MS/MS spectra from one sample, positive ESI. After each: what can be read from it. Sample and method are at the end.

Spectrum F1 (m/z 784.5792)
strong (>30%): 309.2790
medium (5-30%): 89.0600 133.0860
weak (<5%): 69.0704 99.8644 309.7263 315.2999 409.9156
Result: Likely formula C40H78O13 ([M+NH4]+, ion C40H82NO13+). Confidence 0.95. It comes off at 6.7 min.
Possible structures for C40H78O13 [M+NH4]+ (probability): 20% CCCCCCCCC=CCCCCCCCC(=O)OCCOCCOCCOCCOCCOCCOCCOCCOCCOCCOCCO (in silico) | 80% not listed
Annotated peaks: 309.2790 C20H37O2+ | 133.0860 C6H13O3+ | 89.0600 C4H9O2+

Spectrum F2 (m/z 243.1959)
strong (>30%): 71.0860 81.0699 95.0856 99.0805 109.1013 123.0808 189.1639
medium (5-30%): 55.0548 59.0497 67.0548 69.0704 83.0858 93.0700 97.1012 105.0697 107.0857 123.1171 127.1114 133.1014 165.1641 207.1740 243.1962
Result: Likely formula C14H26O3 ([M+H]+, ion C14H27O3+). Confidence 0.92. It comes off at 4.8 min.
Possible structures for C14H26O3 [M+H]+ (probability): 41% 9-oxotetradecanoic acid, CCCCCC(=O)CCCCCCCC(=O)O | 59% not listed
Annotated peaks: 243.1962 C14H27O3+ (precursor) | 207.1740 C14H23O+ | 189.1639 C14H21+ | 165.1641 C12H21+ | 133.1014 C10H13+ | 127.1114 C8H15O+ | 123.1171 C9H15+ | 109.1013 C8H13+ | 107.0857 C8H11+ | 105.0697 C8H9+ | 99.0805 C6H11O+ | 97.1012 C7H13+ | 95.0856 C7H11+ | 93.0700 C7H9+ | 83.0858 C6H11+ | 81.0699 C6H9+ | 71.0860 C5H11+ | 69.0704 C5H9+ | 67.0548 C5H7+ | 59.0497 C3H7O+ | 55.0548 C4H7+

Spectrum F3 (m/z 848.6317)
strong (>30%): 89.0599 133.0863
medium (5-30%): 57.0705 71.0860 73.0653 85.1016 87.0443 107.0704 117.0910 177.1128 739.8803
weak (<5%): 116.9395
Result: Likely formula C42H86O15 ([M+NH4]+, ion C42H90NO15+). Class: Organooxygen compounds. Confidence 0.95. It comes off at 6.3 min.
Possible structures for C42H86O15 [M+NH4]+ (probability): 30% CCCCCCCCCCCCCCOCCOCCOCCOCCOCCOCCOCCOCCOCCOCCOCCOCCOCCOCCO | 70% not listed
Annotated peaks: 177.1128 C8H17O4+ | 133.0863 C6H13O3+ | 117.0910 C6H13O2+ | 107.0704 C4H11O3+ | 89.0599 C4H9O2+ | 87.0443 C4H7O2+ | 85.1016 C6H13+ | 73.0653 C4H9O+ | 71.0860 C5H11+ | 57.0705 C4H9+

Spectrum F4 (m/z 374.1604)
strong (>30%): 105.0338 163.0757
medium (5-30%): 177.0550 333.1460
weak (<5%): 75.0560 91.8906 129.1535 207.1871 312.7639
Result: Likely formula C20H20O6 ([M+NH4]+, ion C20H24NO6+). Class: Benzene and substituted derivatives. Confidence 0.96. It comes off at 5.4 min.
Annotated peaks: 177.0550 C10H9O3+ | 163.0757 C10H11O2+ | 105.0338 C7H5O+

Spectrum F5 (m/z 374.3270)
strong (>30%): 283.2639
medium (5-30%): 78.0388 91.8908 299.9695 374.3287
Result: Ion formula C21H44NO4+; adduct and structure open. Confidence 0.92. It comes off at 5.7 min.
Annotated peaks: 374.3287 C21H44NO4+ (precursor) | 283.2639 C18H35O2+

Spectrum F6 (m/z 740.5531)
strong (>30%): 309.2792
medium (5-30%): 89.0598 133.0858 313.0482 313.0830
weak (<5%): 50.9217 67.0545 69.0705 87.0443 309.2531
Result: Likely formula C38H74O12 ([M+NH4]+, ion C38H78NO12+). Confidence 0.96. It comes off at 6.8 min.
Possible structures for C38H74O12 [M+NH4]+ (probability): 22% CCCCCCCCC=CCCCCCCCC(=O)OCCOCCOCCOCCOCCOCCOCCOCCOCCOCCO (in silico) | 78% not listed
Annotated peaks: 309.2792 C20H37O2+ | 133.0858 C6H13O3+ | 89.0598 C4H9O2+ | 87.0443 C4H7O2+

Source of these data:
Organism: Homo sapiens
Instrument: Q Exactive
Material: skin swab
Title: Pharm vs Control Skin study
